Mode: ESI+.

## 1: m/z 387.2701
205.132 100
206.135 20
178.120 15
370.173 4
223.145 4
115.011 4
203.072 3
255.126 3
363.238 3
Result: Ion formula C20H36N4NaO2+; adduct and structure open. Eluted at 4.2 min.
Assigned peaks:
178.120 C9H17NNaO+
205.132 C10H18N2NaO+

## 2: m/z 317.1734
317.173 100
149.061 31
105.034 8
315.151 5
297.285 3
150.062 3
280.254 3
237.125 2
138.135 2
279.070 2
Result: Ion formula C17H26NaO4+; adduct and structure open. Another ion of the same compound would help confirm this. Eluted at 6.6 min.
Assigned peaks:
105.034 C7H5O+
149.061 C9H9O2+
317.173 C17H26NaO4+ (precursor)

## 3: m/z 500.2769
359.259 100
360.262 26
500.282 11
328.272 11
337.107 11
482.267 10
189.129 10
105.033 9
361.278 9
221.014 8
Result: [M+H]+ of LPE 20:5, C25H42NO7P (rule-based lipid annotation). Eluted at 6.9 min.
Assigned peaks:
105.033 C7H5O+
189.129 C13H17O+
359.259 C23H35O3+
482.267 C25H41NO6P+
500.282 C25H43NO7P+ (precursor)

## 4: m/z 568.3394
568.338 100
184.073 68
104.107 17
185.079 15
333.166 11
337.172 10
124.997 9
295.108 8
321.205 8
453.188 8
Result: Fragments are those of a lysophosphatidylcholine. Mass fits LPC 22:6, C30H50NO7P, as [M+H]+. Eluted at 7.3 min.
Assigned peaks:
104.107 C5H14NO+
184.073 C5H15NO4P+
295.108 C15H20O4P+
321.205 C19H29O4+
568.338 C30H51NO7P+ (precursor)

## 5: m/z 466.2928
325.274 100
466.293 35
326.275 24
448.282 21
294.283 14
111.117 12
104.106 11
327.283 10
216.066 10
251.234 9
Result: [M+H]+ of LPE 17:1, C22H44NO7P (rule-based lipid annotation). The chain is known only by its carbons and double bonds. Eluted at 7.4 min.
Assigned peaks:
111.117 C8H15+
325.274 C20H37O3+
448.282 C22H43NO6P+
466.293 C22H45NO7P+ (precursor)

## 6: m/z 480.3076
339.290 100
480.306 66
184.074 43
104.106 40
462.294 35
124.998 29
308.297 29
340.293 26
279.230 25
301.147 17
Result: Ion formula C23H47NO7P+; adduct and structure open. Class: Glycerophospholipids. Eluted at 7.7 min.
Assigned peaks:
104.106 C5H14NO+
184.074 C5H15NO4P+
279.230 C18H31O2+
308.297 C20H38NO+
339.290 C21H39O3+
480.306 C23H47NO7P+ (precursor)

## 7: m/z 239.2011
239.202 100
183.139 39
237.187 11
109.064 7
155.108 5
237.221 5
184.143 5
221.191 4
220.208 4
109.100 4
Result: Ion formula C15H27O2+; adduct and structure open. Eluted at 8.3 min.
Assigned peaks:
109.100 C8H13+
155.108 C9H15O2+
183.139 C11H19O2+
221.191 C15H25O+
239.202 C15H27O2+ (precursor)

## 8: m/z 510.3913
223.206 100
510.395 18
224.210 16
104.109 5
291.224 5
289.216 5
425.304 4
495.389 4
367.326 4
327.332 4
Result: Ion formula C26H57NO6P+; adduct and structure open. Class: Glycerophospholipids. Eluted at 8.4 min.
Assigned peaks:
223.206 C15H27O+
425.304 C21H46O6P+
510.395 C26H57NO6P+ (precursor)

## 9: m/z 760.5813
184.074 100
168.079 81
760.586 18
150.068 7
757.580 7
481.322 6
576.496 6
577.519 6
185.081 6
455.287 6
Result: C42H83NO8P+; most likely C42H82NO8P as [M+H]+. No structure assigned. Eluted at 9.3 min.
Assigned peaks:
168.079 C5H15NO3P+
184.074 C5H15NO4P+
185.081 C9H13O4+
577.519 C37H69O4+
760.586 C42H83NO8P+ (precursor)

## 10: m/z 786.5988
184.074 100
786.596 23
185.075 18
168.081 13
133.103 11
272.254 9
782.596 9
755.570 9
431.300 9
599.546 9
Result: PC 36:2, C44H84NO8P, [M+H]+; phosphatidylcholine by its class-specific fragments. Only the total of carbons and double bonds is known. Eluted at 9.6 min.
Assigned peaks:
168.081 C12H10N+
184.074 C5H15NO4P+
786.596 C44H85NO8P+ (precursor)

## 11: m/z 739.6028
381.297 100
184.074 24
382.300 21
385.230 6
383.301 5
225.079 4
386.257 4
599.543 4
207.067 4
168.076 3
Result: Ion formula C42H84NaO8+; adduct and structure open. Eluted at 9.9 min.
Assigned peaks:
381.297 C21H42NaO4+

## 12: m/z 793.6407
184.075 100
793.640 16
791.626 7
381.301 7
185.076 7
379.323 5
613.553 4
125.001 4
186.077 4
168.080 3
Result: Ion formula C43H90N2O8P+; adduct and structure open. Class: Glycerophospholipids. Eluted at 10.2 min.

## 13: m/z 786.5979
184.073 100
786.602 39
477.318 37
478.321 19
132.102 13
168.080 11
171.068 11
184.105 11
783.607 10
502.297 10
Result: Ion formula C44H85NO8P+; adduct and structure open. Class: Glycerophospholipids. Eluted at 10.4 min.
Assigned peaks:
132.102 C6H14NO2+
184.073 C5H15NO4P+
502.297 C25H45NO7P+
786.602 C44H85NO8P+ (precursor)

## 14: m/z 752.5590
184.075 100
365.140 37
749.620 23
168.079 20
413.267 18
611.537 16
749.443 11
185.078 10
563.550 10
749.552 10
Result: Ion formula C43H79NO7P+; adduct and structure open. Class: Glycerophospholipids. Eluted at 10.4 min.
Assigned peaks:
168.079 C5H15NO3P+
611.537 C41H71O3+

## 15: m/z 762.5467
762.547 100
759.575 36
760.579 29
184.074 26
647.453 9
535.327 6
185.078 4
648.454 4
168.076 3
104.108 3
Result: ether phosphatidylcholine; PC O-36:7; C44H76NO7P; [M+H]+. Eluted at 11.0 min.
Assigned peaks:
104.108 C5H14NO+
184.074 C5H15NO4P+
762.547 C44H77NO7P+ (precursor)

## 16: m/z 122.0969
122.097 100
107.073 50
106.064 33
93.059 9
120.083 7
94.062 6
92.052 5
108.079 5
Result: C8H12N+; most likely C8H11N as [M+H]+. No structure assigned. Eluted at 12.2 min.
Assigned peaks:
106.064 C7H8N+
122.097 C8H12N+ (precursor)
Structure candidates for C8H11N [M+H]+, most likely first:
2,4,6-Trimethylpyridine, Cc1cc(C)nc(C)c1, p=0.13
N,N-Dimethylaniline, CN(C)c1ccccc1, p=0.06
something else, p=0.81

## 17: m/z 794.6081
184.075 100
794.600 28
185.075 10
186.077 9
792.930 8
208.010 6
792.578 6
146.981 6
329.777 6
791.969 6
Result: C46H85NO7P+; most likely C46H84NO7P as [M+H]+. No structure assigned. Class: Glycerophospholipids. Eluted at 14.2 min.

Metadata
Sample origin: Tunicata
Mass spectrometer: Bruker Maxis qTOF
Preparation in this study: Tunicate extracts analysed on a Bruker Maxis qTOF mass spectrometer.
Method: Bruker Maxis qTOF
Material: tunicate extract
Setting: South Africa marine collection
Data set: South African Tunicate Collection
